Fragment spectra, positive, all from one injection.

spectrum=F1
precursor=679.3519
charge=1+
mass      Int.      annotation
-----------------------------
110.0711  44        C5H8N3+
147.0761  8         C5H11N2O3+
155.0934  29        C6H11N4O+
186.0889  11
227.1028  9         C10H15N2O4+
244.1302  64
249.0980  21
266.1252  69        C11H16N5O3+
267.1267  13
288.1083  8         C12H18NO7+
299.1698  8
305.1358  18
323.1478  43
324.1512  12
401.1933  8
408.2352  44
409.2315  13
436.2306  100
437.2351  15
441.2332  8         C16H29N10O5+
622.0208  11
679.3539  100       precursor
Interpretation: Likely formula C29H46N10O9 ([M+H]+, ion C29H47N10O9+). Observed at 1.7 min.
Possible structures for C29H46N10O9 [M+H]+ (probability): CC(C)CC(NC(=O)CNC(=O)C(CCC(N)=O)NC(=O)C(N)Cc1cnc[nH]1)C(=O)N1CCCC1C(=O)NC(CCC(N)=O)C(=O)O, p=46%; CCC(C)C(NC(=O)CNC(=O)C(CCC(N)=O)NC(=O)C(N)Cc1cnc[nH]1)C(=O)N1CCCC1C(=O)NC(CCC(N)=O)C(=O)O (in silico), p=5%; other, p=49%

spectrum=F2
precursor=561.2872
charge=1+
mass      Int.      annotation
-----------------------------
72.0813   13        C4H10N+
86.0972   21        C5H12N+
102.0551  11        C4H8NO2+
169.0979  15        C8H13N2O2+
186.1240  15        C8H16N3O2+
197.0921  18        C9H13N2O3+
214.1194  100       C9H16N3O3+
215.1062  15
215.1378  29
216.0987  16        C8H14N3O4+
219.1336  20        C9H19N2O4+
243.1323  14        C9H17N5O3+•
244.0921  53        C7H12N6O4+•
245.0782  34
298.1395  12        C13H20N3O5+
312.1554  12        C14H22N3O5+
316.1529  21        C15H24O7+•
326.1345  28        C14H20N3O6+
343.1610  90
344.1621  23
411.2204  13        C14H31N6O8+
429.2371  12
Interpretation: Likely formula C23H40N6O10 ([M+H]+, ion C23H41N6O10+). Observed at 1.7 min.
Possible structures for C23H40N6O10 [M+H]+ (probability): CCC(C)C(NC(=O)C(CCC(=O)O)NC(=O)C(CC(N)=O)NC(=O)C(N)C(C)C)C(=O)NC(CO)C(=O)O (in silico), p=15%; other, p=85%

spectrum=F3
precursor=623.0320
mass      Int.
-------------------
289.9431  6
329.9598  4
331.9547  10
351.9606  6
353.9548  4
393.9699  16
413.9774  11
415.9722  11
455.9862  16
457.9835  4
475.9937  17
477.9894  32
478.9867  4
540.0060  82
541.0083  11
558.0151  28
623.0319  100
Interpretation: Unassigned. Observed at 1.9 min.

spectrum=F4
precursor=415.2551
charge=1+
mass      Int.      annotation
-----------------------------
70.0663   31        C4H8N+
84.0814   5         C5H10N+
86.0973   18        C5H12N+
98.0604   5         C5H8NO+
129.1034  9         C6H13N2O+
147.0765  7         C5H11N2O3+
169.1341  31        C9H17N2O+
183.1495  100       C10H19N2O+
184.1528  13
197.1282  27        C10H17N2O2+
201.1247  8         C9H17N2O3+
211.1452  50        C11H19N2O2+
212.1478  8
213.1255  6
219.1344  20        C9H19N2O4+
229.1552  15        C11H21N2O3+
244.1288  9         C10H18N3O4+
298.1786  5
310.2185  5
316.1870  52        C14H26N3O5+
317.1847  6
415.2555  6         precursor
Interpretation: Likely formula C19H34N4O6 ([M+H]+, ion C19H35N4O6+). Likely class: Polypeptides. Observed at 2.3 min.

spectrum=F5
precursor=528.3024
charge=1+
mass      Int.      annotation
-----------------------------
70.0661   21        C4H8N+
86.0968   11        C5H12N+
110.0718  9         C5H8N3+
129.1022  11        C6H13N2O+
171.1131  11        C8H15N2O2+
183.1493  100       C10H19N2O+
184.1538  13
199.1081  19        C9H15N2O3+
211.1447  74        C11H19N2O2+
212.1476  10
215.1404  15        C10H19N2O3+
217.1182  100       C9H17N2O4+
218.1202  10
226.1206  9
244.1663  13        C11H22N3O3+
268.1657  14        C13H22N3O3+
312.1934  53        C15H26N3O4+
318.1654  36
319.1683  9
341.2174  11        C15H33O8+
345.1790  16
528.3032  12        precursor
Interpretation: Likely formula C24H41N5O8 ([M+H]+, ion C24H42N5O8+). Likely class: Polypeptides. Observed at 2.4 min.

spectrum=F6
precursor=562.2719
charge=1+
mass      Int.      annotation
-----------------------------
72.0819   21        C4H10N+
86.0975   43        C5H12N+
129.1022  11        C6H13N2O+
134.0446  18        C4H8NO4+
142.1239  14        C8H16NO+
173.1281  98        C8H17N2O2+
174.1319  12
187.1068  31
187.1442  64        C9H19N2O2+
191.0806  11        C8H9N5O+•
197.1282  100       C10H17N2O2+
198.1313  11
201.1233  51        C9H17N2O3+
215.1033  59        C9H15N2O4+
215.1392  77        C10H19N2O3+
233.1318  10
249.0723  86        C8H13N2O7+
296.1969  41        C15H26N3O3+
316.1511  20        C13H22N3O6+
348.1416  34        C13H22N3O8+
356.1262  18        C20H20O6+•
562.2730  13        precursor
Interpretation: Likely formula C23H39N5O11 ([M+H]+, ion C23H40N5O11+). Observed at 2.4 min.

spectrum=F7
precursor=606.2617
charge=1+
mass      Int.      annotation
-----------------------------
84.0450   9         C4H6NO+
102.0552  17        C4H8NO2+
129.1018  11        C6H13N2O+
140.0706  18        C7H10NO2+
168.0663  10        C8H10NO3+
181.0605  10        C8H9N2O3+
185.0924  12        C8H13N2O3+
197.1285  9         C10H17N2O2+
199.0718  12        C8H11N2O4+
203.1021  100
213.0871  9         C9H13N2O4+
217.0819  57        C8H13N2O5+
227.0670  10        C9H11N2O5+
231.0974  66        C9H15N2O5+
243.1349  30        C11H19N2O4+
245.0765  82        C9H13N2O6+
328.1155  14        C13H18N3O7+
346.1243  64        C13H20N3O8+
347.1264  14
358.1649  13
376.1724  12        C15H26N3O8+
475.1704  19
Interpretation: Likely formula C24H39N5O13 ([M+H]+, ion C24H40N5O13+). Likely class: Carboxylic acids and derivatives. Observed at 2.4 min.
Possible structures for C24H39N5O13 [M+H]+ (probability): CCC(C)C(NC(=O)C(CCC(=O)O)NC(=O)C(CC(=O)O)NC(=O)C(CCC(=O)O)NC(=O)C(N)C(C)O)C(=O)O (in silico), p=6%; CC(C)CC(NC(=O)C(CCC(=O)O)NC(=O)C(CC(=O)O)NC(=O)C(CCC(=O)O)NC(=O)C(N)C(C)O)C(=O)O (in silico), p=4%; other, p=90%

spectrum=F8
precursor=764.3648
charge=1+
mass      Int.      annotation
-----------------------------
196.0598  16        C7H8N4O3+•
213.0891  8         C10H9N6+
215.1394  24        C10H19N2O3+
217.1333  39        C13H17N2O+
226.1555  12        C11H20N3O2+
244.1286  8
244.1652  73        C11H22N3O3+
245.1702  10
259.0749  21
277.0855  38
314.1708  11
332.1464  13
391.2379  10
488.2872  48
489.2898  10
493.2148  9
521.2092  14
682.3553  9         C34H48N7O8+
700.3674  41        C34H50N7O9+
701.3674  20        C35H51N5O10+•
746.3537  9         C35H52N7O9S+
764.3648  100       precursor
Interpretation: Likely formula C35H53N7O10S ([M+H]+, ion C35H54N7O10S+). Observed at 2.5 min.

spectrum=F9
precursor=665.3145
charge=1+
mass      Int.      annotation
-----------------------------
70.0663   7         C4H8N+
86.0964   5         C5H12N+
136.0757  22        C8H10NO+
201.1246  13        C9H17N2O3+
203.1026  100       C8H15N2O4+
204.1055  10
207.1125  8         C11H15N2O2+
217.1195  8
229.1183  83        C10H17N2O4+
230.1206  8
244.1296  5         C10H18N3O4+
272.1607  4         C12H22N3O4+
300.1559  65        C13H22N3O5+
301.1609  9
314.1716  7         C14H24N3O5+
326.1702  4
366.1665  5         C17H24N3O6+
367.1707  3
417.2160  4
435.2245  16
463.2195  7
Interpretation: Likely formula C30H44N6O11 ([M+H]+, ion C30H45N6O11+). Likely class: Polypeptides. Observed at 2.6 min.
Possible structures for C30H44N6O11 [M+H]+ (probability): CC(C)CC(N)C(=O)NC(CC(=O)O)C(=O)NC(C)C(=O)NC(Cc1ccc(O)cc1)C(=O)N1CCCC1C(=O)NC(CO)C(=O)O (in silico), p=17%; other, p=83%

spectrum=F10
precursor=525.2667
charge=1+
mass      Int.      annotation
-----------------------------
70.0665   10
86.0974   5         C5H12N+
115.0870  4
130.0504  8         C5H8NO3+
147.0766  37        C5H11N2O3+
226.1178  3
227.1031  12        C10H15N2O4+
244.1293  100       C10H18N3O4+
245.1315  11
Interpretation: The ion is C23H37N6O8+. Observed at 2.7 min.

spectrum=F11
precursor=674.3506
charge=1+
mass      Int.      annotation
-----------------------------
70.0660   5         C4H8N+
147.0765  8         C5H11N2O3+
171.1137  3
215.1391  22        C10H19N2O3+
227.1051  3
233.1283  16        C13H17N2O2+
244.1294  100       C10H18N3O4+
245.1160  15        C11H13N6O+
261.1230  9         C14H17N2O3+
268.1667  8         C13H22N3O3+
272.1592  5
314.1684  3
330.1305  5
332.1457  7         C13H22N3O7+
385.2452  7
407.1949  6
504.2445  16        C24H34N5O7+
505.2469  6
674.3480  3         precursor
Interpretation: Likely formula C32H47N7O9 ([M+H]+, ion C32H48N7O9+). Observed at 2.7 min.
Possible structures for C32H47N7O9 [M+H]+ (probability): CC(N)C(=O)NC(C(=O)N1CCCC1C(=O)NC(Cc1ccc(O)cc1)C(=O)N1CCCC1C(=O)NC(CCC(N)=O)C(=O)O)C(C)C, p=13%; CCC(C)C(NC(=O)CN)C(=O)N1CCCC1C(=O)NC(Cc1ccc(O)cc1)C(=O)N1CCCC1C(=O)NC(CCC(N)=O)C(=O)O (in silico), p=5%; other, p=82%

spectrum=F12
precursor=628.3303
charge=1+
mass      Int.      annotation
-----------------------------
70.0660   6         C4H8N+
127.0869  5         C6H11N2O+
132.1016  4
155.0816  25        C7H11N2O2+
169.0975  4
186.1238  20        C8H16N3O2+
187.0717  9         C7H11N2O4+
197.1286  5         C10H17N2O2+
214.1187  7         C9H16N3O3+
243.1343  18        C11H19N2O4+
244.1319  5         C11H14N7+
256.1295  9         C11H18N3O4+
261.1451  6         C11H21N2O5+
284.1245  51        C12H18N3O5+
285.1262  8
302.1345  7         C12H20N3O6+
318.1661  8         C13H24N3O6+
369.2113  4
397.2093  6
415.2188  100       C18H31N4O7+
416.2220  23
417.2253  4
Interpretation: Likely formula C27H45N7O10 ([M+H]+, ion C27H46N7O10+). Observed at 2.7 min.
Possible structures for C27H45N7O10 [M+H]+ (probability): CCC(C)C(NC(=O)C(CCC(=O)O)NC(=O)CNC(=O)C1CCCN1C(=O)C(NC(=O)C(N)CC(N)=O)C(C)C)C(=O)O (in silico), p=8%; CC(C)CC(NC(=O)C(CCC(=O)O)NC(=O)CNC(=O)C1CCCN1C(=O)C(NC(=O)C(N)CC(N)=O)C(C)C)C(=O)O (in silico), p=3%; other, p=89%

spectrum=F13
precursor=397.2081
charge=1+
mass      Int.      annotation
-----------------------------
70.0664   68
84.0455   8         C4H6NO+
86.0973   32        C5H12N+
110.0716  16        C5H8N3+
116.0711  18        C5H10NO2+
120.0804  10        C8H10N+
129.1020  15        C6H13N2O+
138.0540  11        C5H6N4O+•
141.0638  8
143.1180  35        C7H15N2O+
155.0817  8         C7H11N2O2+
157.1349  11        C8H17N2O+
169.0601  10
171.1137  16        C8H15N2O2+
183.0776  10        C8H11N2O3+
183.1496  33        C10H19N2O+
185.1285  17        C9H17N2O2+
201.1224  13
211.1432  10
229.1548  100       C11H21N2O3+
230.1589  8
266.1130  17
Interpretation: Likely formula C18H28N4O6 ([M+H]+, ion C18H29N4O6+). Observed at 2.8 min.
Possible structures for C18H28N4O6 [M+H]+ (probability): CCC(C)C(NC(=O)C1CCCN1C(=O)CNC(=O)C1CCC(=O)N1)C(=O)O (in silico), p=11%; CC(C)CC(NC(=O)C1CCCN1C(=O)CNC(=O)C1CCC(=O)N1)C(=O)O (in silico), p=4%; other, p=85%

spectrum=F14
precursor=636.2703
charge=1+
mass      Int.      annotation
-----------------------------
70.0659   7         C4H8N+
116.0709  7         C5H10NO2+
167.0824  12        C8H11N2O2+
185.0923  11        C8H13N2O3+
195.0766  7         C9H11N2O3+
196.0610  38        C9H10NO4+
213.0873  11        C9H13N2O4+
217.1333  100       C13H17N2O+
218.1361  16
245.1283  59        C14H17N2O2+
246.1320  10
259.0748  26        C10H15N2O4S+
263.1390  17        C14H19N2O3+
277.0853  45        C10H17N2O5S+
278.0880  6
314.1711  24        C14H24N3O5+
341.1801  6
360.1919  37
361.1951  9
475.2020  8
493.2114  10        C23H33N4O6S+
521.2081  10        C24H33N4O7S+
Interpretation: Likely formula C29H41N5O9S ([M+H]+, ion C29H42N5O9S+). Likely class: Polypeptides. Observed at 2.8 min.
Possible structures for C29H41N5O9S [M+H]+ (probability): CS(=O)CCC(NC(=O)C(N)CCC(=O)O)C(=O)N1CCCC1C(=O)NC(Cc1ccccc1)C(=O)N1CCCC1C(=O)O (in silico), p=22%; other, p=78%

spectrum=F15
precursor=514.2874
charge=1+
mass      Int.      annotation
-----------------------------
70.0657   11        C4H8N+
72.0809   4
86.0960   4
159.0765  12        C6H11N2O3+
183.1503  4         C10H19N2O+
187.0719  11        C7H11N2O4+
229.1552  100       C11H21N2O3+
230.1581  17
Interpretation: The ion is C23H40N5O8+. Observed at 2.9 min.

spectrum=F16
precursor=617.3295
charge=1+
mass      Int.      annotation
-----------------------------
70.0665   15
120.0811  12        C8H10N+
127.0868  38        C6H11N2O+
155.0818  65        C7H11N2O2+
183.1495  95        C10H19N2O+
184.1526  11
211.1445  70        C11H19N2O2+
212.1475  8
217.1337  43        C13H17N2O+
219.1340  13        C9H19N2O4+
245.1292  20        C14H17N2O2+
259.0752  9         C18H11O2+
284.1393  28        C16H18N3O2+
302.1516  16        C16H20N3O3+
316.1870  100       C14H26N3O5+
317.1895  20
371.2085  9
399.2019  13        C20H31O8+
477.9919  8
484.2910  8
540.0057  22
617.3284  11        precursor
Interpretation: Likely formula C30H44N6O8 ([M+H]+, ion C30H45N6O8+). Observed at 3.1 min.
Possible structures for C30H44N6O8 [M+H]+ (probability): CC(C)CC(NC(=O)C1CCCN1C(=O)C(Cc1ccccc1)NC(=O)C1CCCN1C(=O)CN)C(=O)NC(CO)C(=O)O (in silico), p=8%; CCC(C)C(NC(=O)C1CCCN1C(=O)C(Cc1ccccc1)NC(=O)C1CCCN1C(=O)CN)C(=O)NC(CO)C(=O)O (in silico), p=8%; other, p=84%

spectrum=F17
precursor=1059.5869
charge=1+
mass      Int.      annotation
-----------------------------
155.0812  9         C7H11N2O2+
215.1406  5
229.1551  100       C11H21N2O3+
230.1583  17
284.1256  13
302.1504  15        C16H20N3O3+
369.2121  5
376.2213  11
397.2073  13
398.2137  6
399.2029  6
496.2762  8
530.2979  75
531.3007  31
610.3220  5
625.3246  9
709.3864  5
838.4351  5
843.4458  20
844.4509  14        C46H62N5O10+
1056.5526 13
1057.5607 11
Interpretation: The ion is C54H79N10O12+. Observed at 3.2 min.

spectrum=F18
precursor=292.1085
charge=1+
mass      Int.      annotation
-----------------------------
104.0502  12        C7H6N+
120.0450  22        C7H6NO+
132.0446  100       C8H6NO+
144.0453  37        C9H6NO+
146.0232  16
146.0600  67        C9H8NO+
147.0567  15
160.0641  64        C9H8N2O+•
161.0707  32        C9H9N2O+
162.0552  88        C9H8NO2+
174.0562  21        C10H8NO2+
190.0502  18
223.0864  23        C14H11N2O+
233.0715  56        C15H9N2O+
234.0758  15
247.0874  58        C16H11N2O+
248.0899  16
251.0813  27        C15H11N2O2+
264.1118  26
274.0988  53        C17H12N3O+
275.0822  18        C17H11N2O2+
292.1073  35        precursor
Interpretation: Likely formula C17H13N3O2 ([M+H]+, ion C17H14N3O2+). Observed at 3.5 min.

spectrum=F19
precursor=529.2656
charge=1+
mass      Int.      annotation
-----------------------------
70.0660   4
130.0644  7
227.1181  78        C14H15N2O+
228.1212  13
229.1550  11        C11H21N2O3+
255.1135  100       C15H15N2O2+
256.1159  19
283.1083  29        C16H15N2O3+
284.1118  4
Interpretation: The ion is C27H37N4O7+. Another ion of the same compound would help confirm this. Observed at 3.7 min.

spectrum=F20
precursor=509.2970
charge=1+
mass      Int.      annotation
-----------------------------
70.0655   50        C4H8N+
71.0702   6
95.0496   8         C6H7O+
116.0711  25        C5H10NO2+
120.0819  9         C8H10N+
156.1017  13        C8H14NO2+
183.1490  10        C10H19N2O+
184.0957  9
227.1181  19        C14H15N2O+
229.1556  10        C11H21N2O3+
239.1473  8
253.1533  9
255.1150  16
281.1504  100       C14H21N2O4+
282.1512  11
283.1193  5         C14H19O6+
285.1912  5
Interpretation: Likely formula C25H40N4O7 ([M+H]+, ion C25H41N4O7+). Observed at 3.8 min.

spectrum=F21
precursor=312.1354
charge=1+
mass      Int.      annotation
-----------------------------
167.0605  46        C11H7N2+
181.0736  4
185.0712  100       C11H9N2O+
186.0757  12
194.0709  5         C12H8N3+
195.0549  6         C12H7N2O+
209.1177  4
213.0664  36        C12H9N2O2+
214.0705  4
248.1202  16
249.1231  4
250.1220  4
266.1294  78        C16H16N3O+
267.1298  5
Interpretation: Likely formula C17H17N3O3 ([M+H]+, ion C17H18N3O3+). Observed at 4.4 min.
Possible structures for C17H17N3O3 [M+H]+ (probability): CC(C)C(NC(=O)c1cc2c(cn1)[nH]c1ccccc12)C(=O)O, p=31%; CC(C)C(NC(=O)c1nccc2c1[nH]c1ccccc12)C(=O)O (in silico), p=9%; other, p=60%

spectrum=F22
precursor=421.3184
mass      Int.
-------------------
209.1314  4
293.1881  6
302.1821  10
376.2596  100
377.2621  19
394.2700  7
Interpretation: No confident match or formula. Observed at 4.6 min.

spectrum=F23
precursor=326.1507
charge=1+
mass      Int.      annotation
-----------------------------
167.0608  51        C11H7N2+
185.0711  100       C11H9N2O+
186.0726  11
195.0550  7         C12H7N2O+
197.0780  4
212.0790  11
213.0667  33        C12H9N2O2+
214.0683  4
224.0817  5         C13H10N3O+
262.1341  9         C17H16N3+
280.1436  65
281.1484  5
Interpretation: Likely formula C18H19N3O3 ([M+H]+, ion C18H20N3O3+). Observed at 4.7 min.
Possible structures for C18H19N3O3 [M+H]+ (probability): CCC(C)C(NC(=O)c1cc2c(cn1)[nH]c1ccccc12)C(=O)O, p=12%; CCC(C)C(NC(=O)c1nccc2c1[nH]c1ccccc12)C(=O)O (in silico), p=9%; CC(C)CC(NC(=O)c1cc2c(cn1)[nH]c1ccccc12)C(=O)O, p=5%; other, p=74%

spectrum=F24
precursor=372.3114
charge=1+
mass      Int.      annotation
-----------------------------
88.0396   53        C3H6NO2+
98.0969   44        C6H12N+
116.1082  6         C6H14NO+
140.1077  36        C8H14NO+
144.1025  38        C7H14NO2+
158.1176  79        C8H16NO2+
159.1195  6
204.1260  8
275.1688  4
292.2057  5
326.3062  100       C20H40NO2+
327.3097  24
372.3142  21        precursor
Interpretation: The ion is C21H42NO4+. Observed at 5.0 min.

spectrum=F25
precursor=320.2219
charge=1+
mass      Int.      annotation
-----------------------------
95.0876   7
103.0537  6         C8H7+
120.0809  100       C8H10N+ phenylalanine immonium
121.0828  12
149.0610  4         C9H9O2+ from *C(Cc1ccccc1)C(=O)O
166.0868  14        C9H12NO2+ from *NC(Cc1ccccc1)C(=O)O
Interpretation: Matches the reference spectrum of Phe-C10:0. Formula C19H29NO3, ion [M+H]+, structure CCCCCCCCCC(=O)NC(Cc1ccccc1)C(=O)O. Observed at 5.0 min.

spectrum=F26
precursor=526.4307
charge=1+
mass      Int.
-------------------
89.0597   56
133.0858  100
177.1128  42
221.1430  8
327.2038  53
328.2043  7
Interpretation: Likely formula C27H56O8 ([M+NH4]+, ion C27H60NO8+). Likely class: Organooxygen compounds. Observed at 5.8 min.
Possible structures for C27H56O8 [M+NH4]+ (probability): CCCCCCCCCCCCCOCCOCCOCCOCCOCCOCCOCCO, p=19%; CCCCCCCCCCCC(C)OCCOCCOCCOCCOCCOCCOCCO (in silico), p=10%; other, p=71%

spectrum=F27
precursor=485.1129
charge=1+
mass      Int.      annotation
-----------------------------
133.0886  7
167.0586  5
224.0650  5
225.0468  8
227.0388  10        C11H6F2N2Na+
239.1461  5
300.0639  6
301.0619  17
485.1137  100       precursor
Interpretation: The ion is C23H21F3N2NaO3S+. Another ion of the same compound would help confirm this. Observed at 5.9 min.

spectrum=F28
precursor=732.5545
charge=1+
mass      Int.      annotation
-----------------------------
83.0867   5         C6H11+
95.0854   6         C7H11+
97.1008   7         C7H13+
109.1015  7         C8H13+
121.1025  5
123.1164  8         C9H15+
151.1466  5
195.0018  14
251.2386  5
313.2750  7         C19H37O3+
325.2763  6
353.2707  7         C21H37O4+
563.5055  57        C36H67O4+
564.5085  12
589.5115  6
590.5234  12
591.5393  100
592.5399  48
593.5355  13
Interpretation: Lipid: PE 35:1 (C40H78NO8P, [M+H]+). Only the total of carbons and double bonds is known. Observed at 7.0 min.

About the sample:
Species: Escherichia coli
Acquired on: impact HD
Study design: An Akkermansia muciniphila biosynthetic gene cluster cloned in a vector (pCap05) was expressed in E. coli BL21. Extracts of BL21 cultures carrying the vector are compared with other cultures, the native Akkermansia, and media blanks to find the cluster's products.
Run details: genotype: carries pCap05 vector with Akkermansia BGC; extract: methanol-water (4:1); strain: BL21
Project: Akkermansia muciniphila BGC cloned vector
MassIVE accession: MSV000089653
